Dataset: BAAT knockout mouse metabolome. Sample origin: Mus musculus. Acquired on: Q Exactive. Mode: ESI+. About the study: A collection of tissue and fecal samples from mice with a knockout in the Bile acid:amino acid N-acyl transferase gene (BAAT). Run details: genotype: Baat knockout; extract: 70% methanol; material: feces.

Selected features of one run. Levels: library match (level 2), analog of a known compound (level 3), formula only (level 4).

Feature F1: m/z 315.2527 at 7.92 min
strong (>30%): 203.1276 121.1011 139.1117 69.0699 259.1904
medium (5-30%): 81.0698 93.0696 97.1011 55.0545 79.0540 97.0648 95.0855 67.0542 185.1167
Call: Fragment formulas: 203.1276 C10H19O4+, 139.1117 C9H15O+, 121.1011 C9H13+. Level 2: Dibutyl sebacate | C18H34O4 | [M+H]+ | CCCCOC(=O)CCCCCCCCC(=O)OCCCC

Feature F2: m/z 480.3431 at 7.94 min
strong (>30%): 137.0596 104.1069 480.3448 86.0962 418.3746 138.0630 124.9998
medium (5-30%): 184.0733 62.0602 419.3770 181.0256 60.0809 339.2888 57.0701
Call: Lipid LPC O-16:1 (C24H50NO6P, [M+H]+); chains and positions are not fixed. (p = 0.90)

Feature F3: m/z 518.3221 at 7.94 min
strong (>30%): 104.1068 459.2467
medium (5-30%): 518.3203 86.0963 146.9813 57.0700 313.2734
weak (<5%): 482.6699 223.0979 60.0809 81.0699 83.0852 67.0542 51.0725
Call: Losses: C3H9N (trimethylamine) to 459.2467. Characteristic ions: 104.1068 choline. LPC 16:0, C24H50NO7P, [M+Na]+ (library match). Belongs to lysophosphatidylcholine.

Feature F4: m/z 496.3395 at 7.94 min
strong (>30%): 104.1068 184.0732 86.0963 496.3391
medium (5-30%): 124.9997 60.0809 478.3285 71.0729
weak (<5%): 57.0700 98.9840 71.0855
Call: [M+H]+ of LPC 16:0, C24H50NO7P (rule-based lipid annotation). Branching and the place of the chain on the backbone are not determined.

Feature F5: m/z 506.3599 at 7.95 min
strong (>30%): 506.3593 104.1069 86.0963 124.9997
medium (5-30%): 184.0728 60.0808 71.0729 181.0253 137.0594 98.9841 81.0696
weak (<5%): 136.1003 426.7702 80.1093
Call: Likely formula C26H52NO6P ([M+H]+, ion C26H53NO6P+). Class: Glycerophospholipids. (p = 0.93)

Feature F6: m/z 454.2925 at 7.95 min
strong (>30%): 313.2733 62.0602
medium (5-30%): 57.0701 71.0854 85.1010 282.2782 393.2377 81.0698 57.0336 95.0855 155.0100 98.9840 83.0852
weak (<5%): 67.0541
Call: lysophosphatidylethanolamine; LPE 16:0; C21H44NO7P; [M+H]+.

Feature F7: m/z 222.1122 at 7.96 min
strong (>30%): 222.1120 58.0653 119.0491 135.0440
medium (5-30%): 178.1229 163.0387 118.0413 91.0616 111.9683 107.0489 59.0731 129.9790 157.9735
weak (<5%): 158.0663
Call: Ion formula C12H16NO3+; adduct and structure open. (p = 1.00)

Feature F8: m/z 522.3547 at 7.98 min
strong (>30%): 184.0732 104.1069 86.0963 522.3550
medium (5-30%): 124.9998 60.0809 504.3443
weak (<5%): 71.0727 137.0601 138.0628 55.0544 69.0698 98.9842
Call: Peaks explained: 504.3443 C26H51NO6P+, 184.0732 C5H15NO4P+, 124.9998 C2H6O4P+, 104.1069 C5H14NO+, 86.0963 C5H12N+, 60.0809 C3H10N+. [M+H]+ of LPC 18:1, C26H52NO7P (rule-based lipid annotation).
